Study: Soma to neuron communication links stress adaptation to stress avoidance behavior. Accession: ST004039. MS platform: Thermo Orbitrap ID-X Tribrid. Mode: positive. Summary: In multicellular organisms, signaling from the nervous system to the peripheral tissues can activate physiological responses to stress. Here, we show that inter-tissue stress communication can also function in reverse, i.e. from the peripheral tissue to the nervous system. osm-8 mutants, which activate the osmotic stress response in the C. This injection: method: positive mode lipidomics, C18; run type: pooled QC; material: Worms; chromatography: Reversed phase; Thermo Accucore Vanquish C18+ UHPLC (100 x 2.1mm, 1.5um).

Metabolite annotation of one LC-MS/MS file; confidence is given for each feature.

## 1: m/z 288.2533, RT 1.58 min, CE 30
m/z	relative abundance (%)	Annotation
88.0759	40	C4H10NO+
99.0440	17	C5H7O2+
106.0859	100	C4H12NO2+
161.0414	16
169.9641	14
227.2009	36	C14H27O2+ loss of C2H7NO
ID: Lauryl diethanolamide, CCCCCCCCCCCC(=O)N(CCO)CCO or a close isomer (C16H33NO3, [M+H]+). (p = 0.97).
Structure candidates for C16H33NO3 [M+H]+, most likely first: Lauryl diethanolamide, CCCCCCCCCCCC(=O)N(CCO)CCO 16% | something else 84%

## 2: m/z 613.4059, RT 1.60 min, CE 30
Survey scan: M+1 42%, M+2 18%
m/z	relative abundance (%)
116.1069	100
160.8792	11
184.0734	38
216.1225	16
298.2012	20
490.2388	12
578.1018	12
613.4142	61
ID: Unassigned.

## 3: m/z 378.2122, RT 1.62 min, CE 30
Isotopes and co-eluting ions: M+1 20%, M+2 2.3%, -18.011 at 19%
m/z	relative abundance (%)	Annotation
55.0542	48	C4H7+
57.0334	85	C3H5O+
85.0651	41	C5H9O+
97.0650	85	C6H9O+
99.0441	100	C5H7O2+
101.0582	30
109.0645	40	C7H9O+
111.0802	52	C7H11O+
113.0591	57	C6H9O2+
115.0757	50	C6H11O2+
123.0819	40
131.0700	58	C6H11O3+
206.9589	32
ID: The ion is C17H32NO8+. (p = 0.98)

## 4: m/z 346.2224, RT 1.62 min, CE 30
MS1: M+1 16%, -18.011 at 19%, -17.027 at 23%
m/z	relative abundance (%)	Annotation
88.1125	66	C5H14N+
97.0646	100	C6H9O+
99.0438	84	C5H7O2+
225.0334	77
ID: The ion is C17H32NO6+. (p = 0.91)

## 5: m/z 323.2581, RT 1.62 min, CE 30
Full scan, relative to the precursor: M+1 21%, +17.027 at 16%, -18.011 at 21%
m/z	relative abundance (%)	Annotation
83.0493	33	C5H7O+
109.1012	32	C8H13+
111.0805	46	C7H11O+
121.1012	27	C9H13+
123.1168	29	C9H15+
126.8263	22
127.1126	27
139.1113	23	C9H15O+
181.2219	21
235.1703	29
237.1831	21
305.2461	100	C20H33O2+ loss of H2O
323.2586	30	C20H35O3+ precursor
ID: The ion is C20H35O3+. (p = 1.00)

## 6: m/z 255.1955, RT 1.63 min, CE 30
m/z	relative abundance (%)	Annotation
81.0701	58	C6H9+
101.0596	52	C5H9O2+
107.0865	65
109.1012	100	C8H13+
111.0438	79	C6H7O2+
111.0802	64	C7H11O+
124.9623	52
135.1180	51
179.1058	53
191.1051	64
213.8108	51
ID: The ion is C15H27O3+. (p = 0.92).
Structure candidates for C15H26O3 [M+H]+, most likely first: 1,2-dihydroxy-alpha-bisabolol, CC(C)=CCCC(C)(O)C1CC=C(C)C(O)C1O 11% | (6-hydroxy-2,6-dimethylocta-2,7-dienyl) 3-methylbutanoate, C=CC(C)(O)CCC=C(C)COC(=O)CC(C)C 7% | something else 82%

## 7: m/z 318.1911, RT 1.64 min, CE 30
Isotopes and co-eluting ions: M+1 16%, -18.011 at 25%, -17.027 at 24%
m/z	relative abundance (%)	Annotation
97.0646	83	C6H9O+
99.0436	100	C5H7O2+
101.0595	46	C5H9O2+
113.0598	44	C6H9O2+
115.0751	43	C6H11O2+
157.0853	42	C8H13O3+
ID: Likely formula C15H24O6 ([M+NH4]+, ion C15H28NO6+). (p = 0.91)

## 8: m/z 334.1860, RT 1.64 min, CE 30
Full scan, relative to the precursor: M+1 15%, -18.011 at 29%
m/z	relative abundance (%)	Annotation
59.0491	28	C3H7O+
69.0698	33	C5H9+
97.0647	100	C6H9O+
99.0438	44	C5H7O2+
99.0809	35	C6H11O+
101.0597	86	C5H9O2+
113.0598	87	C6H9O2+
115.0754	43	C6H11O2+
123.0803	30	C8H11O+
131.0697	46	C6H11O3+
169.0864	40	C9H13O3+
243.0958	31
ID: The ion is C15H28NO7+. (p = 0.97)

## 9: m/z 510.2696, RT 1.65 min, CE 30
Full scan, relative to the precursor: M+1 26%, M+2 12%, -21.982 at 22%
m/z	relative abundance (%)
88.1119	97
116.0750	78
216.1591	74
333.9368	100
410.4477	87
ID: Not annotated.

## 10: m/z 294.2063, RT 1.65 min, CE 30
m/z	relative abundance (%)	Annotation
60.8937	33
179.1062	29	C11H15O2+
203.1067	53
221.1172	100	C13H17O3+ loss of C4H11N
ID: The ion is C17H28NO3+. (p = 1.00)

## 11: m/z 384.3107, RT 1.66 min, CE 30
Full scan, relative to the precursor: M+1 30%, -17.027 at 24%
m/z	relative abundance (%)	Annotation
57.0699	6	C4H9+
60.0808	13	C3H10N+
79.9924	5
85.0283	67	C4H5O2+
88.1120	12	C5H14N+
106.9666	6
144.1025	5	C7H14NO2+
257.8210	5
257.8632	5
384.3106	100	C22H42NO4+ precursor
ID: The ion is C22H42NO4+. (p = 0.98)

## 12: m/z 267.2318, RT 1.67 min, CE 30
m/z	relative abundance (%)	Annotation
109.1003	57	C8H13+
121.1012	100	C9H13+
123.0810	97	C8H11O+
123.1169	95	C9H15+
127.1110	64	C8H15O+
135.1165	50	C10H15+
169.0864	73
177.1632	44	C13H21+ loss of C4H10O2
195.1731	80	C13H23O+ loss of C4H8O
267.2315	68	C17H31O2+ precursor
ID: The ion is C17H31O2+. (p = 1.00)

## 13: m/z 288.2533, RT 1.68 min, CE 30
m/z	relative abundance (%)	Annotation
88.0757	55	C4H10NO+
99.0438	12	C5H7O2+
101.0605	15	C5H9O2+
106.0859	100	C4H12NO2+
111.0807	23	C7H11O+
123.0807	22	C8H11O+
227.2020	29
256.0669	16
257.0161	12
288.2534	20	C16H34NO3+ precursor
ID: Lauryl diethanolamide, CCCCCCCCCCCC(=O)N(CCO)CCO or a close isomer (C16H33NO3, [M+H]+). (p = 0.94).
Structure candidates for C16H33NO3 [M+H]+, most likely first: Lauryl diethanolamide, CCCCCCCCCCCC(=O)N(CCO)CCO 15% | something else 85%

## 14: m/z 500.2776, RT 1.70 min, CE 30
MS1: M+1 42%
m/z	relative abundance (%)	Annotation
67.0714	12
79.0544	10	C6H7+
81.0697	11	C6H9+
88.1120	15	C5H14N+
91.0537	10	C7H7+
93.0701	23	C7H9+
97.0642	15	C6H9O+
102.1271	11	C6H16N+
117.0696	14	C9H9+
119.0855	17	C9H11+
121.1017	12	C9H13+
129.0558	12
131.0855	11	C10H11+
145.1001	12	C11H13+
147.1158	11	C11H15+
159.1173	18	C12H15+
268.3143	11
359.2571	100	C23H35O3+
ID: Lipid: LPE 20:5 (C25H42NO7P, [M+H]+).

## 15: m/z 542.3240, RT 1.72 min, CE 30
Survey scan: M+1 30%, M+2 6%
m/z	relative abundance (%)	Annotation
86.0963	3
104.1068	12	C5H14NO+
124.9996	1
184.0734	100	C5H15NO4P+
185.0765	1
524.3138	2
542.3235	3	C28H49NO7P+ precursor
ID: [M+H]+ of LPC 20:5, C28H48NO7P (rule-based lipid annotation).

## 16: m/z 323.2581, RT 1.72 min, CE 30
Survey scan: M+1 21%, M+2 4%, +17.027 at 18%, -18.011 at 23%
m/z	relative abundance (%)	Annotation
53.8992	18
59.0491	20	C3H7O+
83.0490	20	C5H7O+
107.0862	23	C8H11+
109.1009	31	C8H13+
111.0797	30	C7H11O+
113.0604	22	C6H9O2+
121.1010	31	C9H13+
127.1119	90	C8H15O+
135.1165	19	C10H15+
161.1324	36	C12H17+
179.1430	23	C12H19O+
181.1222	40	C11H17O2+
197.1535	36	C12H21O2+
207.2274	18
235.1700	92
245.1803	17
267.1211	23
275.3093	20
305.2475	100	C20H33O2+ loss of H2O
323.2602	41	C20H35O3+ precursor
ID: The ion is C20H35O3+. (p = 1.00)

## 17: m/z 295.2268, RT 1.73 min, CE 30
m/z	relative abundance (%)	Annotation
109.1016	53	C8H13+
123.0804	100	C8H11O+
123.1168	80	C9H15+
161.8035	50
ID: The ion is C18H31O3+. (p = 0.97)

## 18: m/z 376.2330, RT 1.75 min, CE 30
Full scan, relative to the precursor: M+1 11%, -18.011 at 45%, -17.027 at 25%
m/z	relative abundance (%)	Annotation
69.0699	62	C5H9+
88.1123	83	C5H14N+
97.0650	76	C6H9O+
99.0439	100	C5H7O2+
113.0599	50	C6H9O2+
123.0800	58	C8H11O+
131.0698	50	C6H11O3+
ID: Tentative composition C18H34NO7+. (p = 0.67)

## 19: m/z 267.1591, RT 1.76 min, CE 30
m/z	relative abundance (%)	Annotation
97.1011	22	C7H13+
98.9836	42
109.0642	19	C7H9O+
109.1007	25	C8H13+
113.0957	25	C7H13O+
121.1009	34	C9H13+
123.0799	27	C8H11O+
123.1167	55	C9H15+
127.1119	24	C8H15O+
135.1163	19	C10H15+
137.0958	21	C9H13O+
137.1326	37	C10H17+
169.0855	26	C9H13O3+ loss of C6H10O
177.1641	55	C13H21+ loss of C2H2O4
195.1738	100	C13H23O+ loss of C2O3
ID: The ion is C15H23O4+. (p = 0.99)

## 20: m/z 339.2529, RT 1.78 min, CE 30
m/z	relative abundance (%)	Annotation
87.0326	53
109.1009	75	C8H13+
111.0799	53	C7H11O+
121.1010	76	C9H13+
127.1120	100	C8H15O+
135.1162	59	C10H15+
137.1327	61	C10H17+
155.1429	63	C10H19O+
169.1228	79	C10H17O2+
321.2825	87
ID: The ion is C20H35O4+. (p = 0.97)

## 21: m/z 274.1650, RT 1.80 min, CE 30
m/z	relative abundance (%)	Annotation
60.0444	47
101.0596	37	C5H9O2+
111.0804	30	C7H11O+
113.0596	100	C6H9O2+
193.1232	46
211.1325	52	C12H19O3+ loss of CH5NO2
221.1170	65	C13H17O3+ loss of 2 H2O + NH3
239.0983	30
239.1286	74
256.2637	65
ID: The ion is C13H24NO5+. (p = 0.99)

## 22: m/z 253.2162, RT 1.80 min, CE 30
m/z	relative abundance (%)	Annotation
53.0143	42
53.9390	42
58.9267	46
111.0800	73	C7H11O+
113.0593	100	C6H9O2+
128.1054	47
137.1325	60	C10H17+
ID: The ion is C16H29O2+. (p = 0.98).
Structure candidates for C16H28O2 [M+H]+, most likely first: Linalyl hexanoate, C=CC(C)(CCC=C(C)C)OC(=O)CCCCC 24% | 3,7-Dimethyl-2,6-octadienyl hexanoate, CCCCCC(=O)OCC=C(C)CCC=C(C)C 6% | something else 70%

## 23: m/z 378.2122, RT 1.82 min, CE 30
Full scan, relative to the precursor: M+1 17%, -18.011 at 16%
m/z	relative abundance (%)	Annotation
57.0332	32	C3H5O+
71.0490	32	C4H7O+
87.0439	36	C4H7O2+
97.0647	69	C6H9O+
99.0439	100	C5H7O2+
113.0599	45	C6H9O2+
115.0750	29	C6H11O2+
123.0803	25	C8H11O+
141.0919	35
ID: The ion is C17H32NO8+. (p = 0.98)

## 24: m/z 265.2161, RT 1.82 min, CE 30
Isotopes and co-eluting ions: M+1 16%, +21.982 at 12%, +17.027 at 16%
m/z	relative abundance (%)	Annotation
64.9005	27
109.0650	33	C7H9O+
165.1272	100	C11H17O+
229.1944	38	C17H25+ loss of 2 H2O
265.2157	74	C17H29O2+ precursor
ID: The ion is C17H29O2+. (p = 0.92)

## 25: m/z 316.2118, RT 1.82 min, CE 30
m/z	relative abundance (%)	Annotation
88.1122	27	C5H14N+
102.0914	87	C5H12NO+
111.0436	56	C6H7O2+
216.1227	48	C10H18NO4+
316.2119	100	C16H30NO5+ precursor
ID: The ion is C16H30NO5+. (p = 0.95).
Structure candidates for C16H29NO5 [M+H]+, most likely first: COC(=O)CCC(=O)OCCN1C(C)(C)CC(O)CC1(C)C 18% | something else 82%
